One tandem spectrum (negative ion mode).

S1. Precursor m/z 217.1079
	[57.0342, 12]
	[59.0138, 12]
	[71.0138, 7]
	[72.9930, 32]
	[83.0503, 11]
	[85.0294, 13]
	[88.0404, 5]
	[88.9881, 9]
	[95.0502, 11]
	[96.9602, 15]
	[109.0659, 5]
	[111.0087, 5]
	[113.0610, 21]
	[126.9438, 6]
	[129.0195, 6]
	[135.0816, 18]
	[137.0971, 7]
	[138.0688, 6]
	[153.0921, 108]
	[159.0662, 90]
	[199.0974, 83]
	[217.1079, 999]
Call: Ion C10H17O5-, likely [M-H]- of C10H18O5; structure open. (p = 0.78). Energy setting: 27.5.
Peaks:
57.0342 = C3H5O-
59.0138 = C2H3O2-
71.0138 = C3H3O2-
72.9930 = C2HO3-
83.0503 = C5H7O-
85.0294 = C4H5O2-
88.9881 = C2HO4-
95.0502 = C6H7O-
109.0659 = C7H9O-
111.0087 = C5H3O3-
113.0610 = C6H9O2-
129.0195 = C5H5O4- (C5H12O lost)
135.0816 = C9H11O- (CH6O4 lost)
137.0971 = C9H13O- (CH4O4 lost)
153.0921 = C9H13O2- (CH2O2 + H2O lost)
159.0662 = C7H11O4- (C3H6O lost)
199.0974 = C10H15O4- (H2O lost)
217.1079 = C10H17O5- (precursor)

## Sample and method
Source given for the study: Begonia cucullata
Acquired on: Q Exactive
Data set: Reference metabolome of Begonia cucullata, several tissues, redundant spectra removed
